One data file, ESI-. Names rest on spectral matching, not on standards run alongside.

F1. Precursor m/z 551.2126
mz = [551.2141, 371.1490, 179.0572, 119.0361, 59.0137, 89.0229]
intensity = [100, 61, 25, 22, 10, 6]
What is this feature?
Ion formula C27H35O12-; adduct and structure open. CE 50.
Assigned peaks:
  551.2141: C27H35O12- precursor
  371.1490: C21H23O6- loss of C6H12O6
  59.0137: C2H3O2-

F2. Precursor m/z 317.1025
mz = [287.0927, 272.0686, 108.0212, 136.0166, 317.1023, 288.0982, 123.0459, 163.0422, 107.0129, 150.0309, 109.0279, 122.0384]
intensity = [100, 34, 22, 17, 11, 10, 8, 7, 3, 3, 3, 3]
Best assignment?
Ion C17H17O6-, likely [M-H]- of C17H18O6; structure open. CE 50.
Candidates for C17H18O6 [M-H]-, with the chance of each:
  Erone, COc1cc(C(=O)C(CO)Oc2ccccc2OC)ccc1O: 0.27
  COc1cc(C(=O)C(CO)c2ccc(O)c(OC)c2)ccc1O: 0.11
  something else: 0.62
Assigned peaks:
  317.1023: C17H17O6- precursor
  287.0927: C16H15O5- loss of CH2O
  272.0686: C15H12O5-•
  136.0166: C7H4O3-•
  123.0459: C7H7O2- loss of C10H10O4
  108.0212: C6H4O2-•

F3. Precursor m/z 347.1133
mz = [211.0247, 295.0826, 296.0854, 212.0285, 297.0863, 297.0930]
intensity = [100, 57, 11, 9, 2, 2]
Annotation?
Tentative composition C18H19O7-.
Assigned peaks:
  295.0826: C14H15O7- loss of C4H4
  211.0247: C9H7O6- loss of C9H12O

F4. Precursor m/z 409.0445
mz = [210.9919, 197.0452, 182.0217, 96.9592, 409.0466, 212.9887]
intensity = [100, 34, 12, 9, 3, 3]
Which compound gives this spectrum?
Ion formula C14H17O12S-; adduct and structure open. Likely class: Benzene and substituted derivatives. CE 50.
Assigned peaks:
  409.0466: C14H17O12S- precursor
  210.9919: C5H7O7S- loss of C9H10O5
  197.0452: C9H9O5-
  182.0217: C8H6O5-•
  96.9592: HO4S-

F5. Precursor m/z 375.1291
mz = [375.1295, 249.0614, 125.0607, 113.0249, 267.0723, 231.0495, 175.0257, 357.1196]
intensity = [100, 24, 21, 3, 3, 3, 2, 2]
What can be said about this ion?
Ion formula C16H23O10-; adduct and structure open. CE 50.
Assigned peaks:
  375.1295: C16H23O10- precursor
  357.1196: C16H21O9- loss of H2O
  267.0723: C9H15O9- loss of C7H8O
  249.0614: C9H13O8- loss of C7H10O2
  175.0257: C6H7O6-
  125.0607: C7H9O2-
  113.0249: C5H5O3-

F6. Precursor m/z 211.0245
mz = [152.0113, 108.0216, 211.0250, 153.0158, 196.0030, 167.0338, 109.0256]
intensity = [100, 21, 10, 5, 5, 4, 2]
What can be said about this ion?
Ion C9H7O6-, likely [M-H]- of C9H8O6; structure open. Likely class: Benzene and substituted derivatives. CE 50.
Candidates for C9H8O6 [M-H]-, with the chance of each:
  5-Carboxyvanillic acid, COc1cc(C(=O)O)cc(C(=O)O)c1O: 0.25
  something else: 0.75
Assigned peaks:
  211.0250: C9H7O6- precursor
  152.0113: C7H4O4-•
  108.0216: C6H4O2-•

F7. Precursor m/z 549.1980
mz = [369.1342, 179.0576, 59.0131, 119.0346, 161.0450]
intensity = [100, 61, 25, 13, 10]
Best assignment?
Ion formula C27H33O12-; adduct and structure open. CE 50.
Assigned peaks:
  369.1342: C21H21O6- loss of C6H12O6
  161.0450: C6H9O5-
  119.0346: C4H7O4-
  59.0131: C2H3O2-

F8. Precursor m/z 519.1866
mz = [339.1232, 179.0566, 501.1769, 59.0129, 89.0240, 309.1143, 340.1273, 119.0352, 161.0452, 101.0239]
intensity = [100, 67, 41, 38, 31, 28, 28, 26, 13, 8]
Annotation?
Ion C26H31O11-, likely [M-H]- of C26H32O11; structure open. Likely class: 2-arylbenzofuran flavonoids. CE 50.
Candidates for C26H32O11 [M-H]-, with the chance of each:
  COc1cc(C2Oc3c(OC)cc(C=CCOC4OC(CO)C(O)C(O)C4O)cc3C2CO)ccc1O: 0.32
  COc1cc(C2Oc3c(ccc(C=CCO)c3OC)C2COC2OC(CO)C(O)C(O)C2O)ccc1O: 0.06
  COc1cc(C2Oc3c(OC)cc(C=CCO)cc3C2COC2OC(CO)C(O)C(O)C2O)ccc1O: 0.04
  something else: 0.58
Assigned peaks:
  501.1769: C26H29O10- loss of H2O
  339.1232: C20H19O5- loss of C6H12O6
  179.0566: C6H11O6-
  161.0452: C6H9O5-
  119.0352: C4H7O4-
  101.0239: C4H5O3-
  89.0240: C3H5O3-
  59.0129: C2H3O2-

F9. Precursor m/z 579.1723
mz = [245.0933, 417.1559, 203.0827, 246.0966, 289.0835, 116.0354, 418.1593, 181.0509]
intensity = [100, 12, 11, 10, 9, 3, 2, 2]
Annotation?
Ion formula C28H27N4O10-; adduct and structure open. CE 50.
Candidates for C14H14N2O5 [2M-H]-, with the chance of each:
  Malonyltryptophan, O=C(O)CC(=O)NC(Cc1c[nH]c2ccccc12)C(=O)O: 0.30
  something else: 0.70
Assigned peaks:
  289.0835: C14H13N2O5-
  245.0933: C13H13N2O3-
  203.0827: C11H11N2O2-

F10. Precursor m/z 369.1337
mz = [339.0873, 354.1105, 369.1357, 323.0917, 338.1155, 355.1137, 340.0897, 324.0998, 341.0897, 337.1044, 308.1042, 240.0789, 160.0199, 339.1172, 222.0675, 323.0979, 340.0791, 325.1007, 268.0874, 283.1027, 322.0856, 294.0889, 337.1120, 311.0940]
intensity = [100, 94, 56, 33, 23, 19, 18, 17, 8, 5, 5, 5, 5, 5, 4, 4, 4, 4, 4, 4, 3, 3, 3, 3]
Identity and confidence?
Ion C21H21O6-, likely [M-H]- of C21H22O6; structure open. CE 50.
Assigned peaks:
  369.1357: C21H21O6- precursor
  354.1105: C20H18O6-•
  339.0873: C19H15O6- loss of C2H6
  338.1155: C20H18O5-•
  324.0998: C19H16O5-•
  323.0917: C19H15O5- loss of C2H6O

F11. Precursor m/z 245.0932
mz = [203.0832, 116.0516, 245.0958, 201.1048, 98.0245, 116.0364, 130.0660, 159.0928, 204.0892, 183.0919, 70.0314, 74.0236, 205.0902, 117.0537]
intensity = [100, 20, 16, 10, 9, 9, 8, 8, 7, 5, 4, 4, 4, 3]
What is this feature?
Putatively N-Acetyltryptophan (C13H14N2O3, [M-H]-): CC(O)=NC(Cc1c[nH]c2ccccc12)C(=O)O. Belongs to Organic acids and derivatives / Carboxylic acids and derivatives. Co-elutes with F9, which gives this ion as a fragment: possibly formed in the source. CE 50.
Assigned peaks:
  245.0958: C13H13N2O3- precursor
  203.0832: C11H11N2O2- loss of C2H2O
  183.0919: C12H11N2- loss of CH2O3
  130.0660: C9H8N- from *Cc1c[nH]c2ccccc12
  116.0516: C8H6N- from *c1c[nH]c2ccccc12
  98.0245: C4H4NO2- loss of C9H9NO

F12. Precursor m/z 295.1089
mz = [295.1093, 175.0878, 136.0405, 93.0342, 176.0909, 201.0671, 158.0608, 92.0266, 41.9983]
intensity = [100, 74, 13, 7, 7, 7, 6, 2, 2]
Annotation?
Ion formula C17H15N2O3-; adduct and structure open. Likely class: Indoles and derivatives. CE 50.
Assigned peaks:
  295.1093: C17H15N2O3- precursor
  201.0671: C11H9N2O2- loss of C6H6O
  175.0878: C10H11N2O- loss of C7H4O2
  158.0608: C10H8NO- loss of C7H7NO2
  136.0405: C7H6NO2- loss of C10H9NO
  93.0342: C6H5O-

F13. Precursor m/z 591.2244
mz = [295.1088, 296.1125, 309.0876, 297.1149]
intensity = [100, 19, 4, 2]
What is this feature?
Ion formula C34H31N4O6-; adduct and structure open. Likely class: Indoles and derivatives. This ion alone may not settle the call.
Assigned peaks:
  309.0876: C17H13N2O4-
  295.1088: C17H15N2O3-

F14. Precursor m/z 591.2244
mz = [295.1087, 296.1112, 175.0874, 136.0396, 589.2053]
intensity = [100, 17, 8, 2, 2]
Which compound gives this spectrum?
Ion formula C34H31N4O6-; adduct and structure open. Likely class: Indoles and derivatives. This ion alone may not settle the call. CE 50.
Assigned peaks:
  295.1087: C17H15N2O3-
  175.0874: C10H11N2O-

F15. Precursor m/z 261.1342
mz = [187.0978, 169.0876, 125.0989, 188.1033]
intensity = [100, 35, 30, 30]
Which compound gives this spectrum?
Ion formula C12H21O6-; adduct and structure open. CE 50.
Assigned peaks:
  187.0978: C9H15O4- loss of C3H6O2
  169.0876: C9H13O3- loss of C3H8O3

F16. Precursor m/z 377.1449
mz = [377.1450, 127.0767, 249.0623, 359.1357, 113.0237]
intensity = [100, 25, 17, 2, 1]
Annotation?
Ion formula C16H25O10-; adduct and structure open. CE 50.
Assigned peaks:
  377.1450: C16H25O10- precursor
  359.1357: C16H23O9- loss of H2O
  249.0623: C9H13O8- loss of C7H12O2
  127.0767: C7H11O2-

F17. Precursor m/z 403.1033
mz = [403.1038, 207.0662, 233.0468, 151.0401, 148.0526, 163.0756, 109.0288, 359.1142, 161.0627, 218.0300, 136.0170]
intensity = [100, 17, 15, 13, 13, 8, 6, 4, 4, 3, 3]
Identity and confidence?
Ion C20H19O9-, likely [M-H]- of C20H20O9; structure open. CE 50.
Candidates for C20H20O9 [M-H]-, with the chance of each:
  COc1cc(C2OC(c3ccc(O)c(OC)c3)C(C(=O)O)C2C(=O)O)ccc1O: 0.21
  something else: 0.79
Assigned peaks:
  403.1038: C20H19O9- precursor
  359.1142: C19H19O7- loss of CO2
  207.0662: C11H11O4- loss of C9H8O5
  163.0756: C10H11O2-
  151.0401: C8H7O3-
  148.0526: C9H8O2-•
  136.0170: C7H4O3-•
  109.0288: C6H5O2-

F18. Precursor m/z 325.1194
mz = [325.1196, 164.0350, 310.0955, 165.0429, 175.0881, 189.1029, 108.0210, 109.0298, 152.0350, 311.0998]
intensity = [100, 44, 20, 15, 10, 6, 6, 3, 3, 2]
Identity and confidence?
Ion formula C18H17N2O4-; adduct and structure open. Likely class: Indoles and derivatives. CE 50.
Assigned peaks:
  325.1196: C18H17N2O4- precursor
  310.0955: C17H14N2O4-•
  189.1029: C11H13N2O- loss of C7H4O3
  175.0881: C10H11N2O- loss of C8H6O3
  165.0429: C8H7NO3-•
  164.0350: C8H6NO3- loss of C10H11NO
  152.0350: C7H6NO3- loss of C11H11NO
  109.0298: C6H5O2-
  108.0210: C6H4O2-•
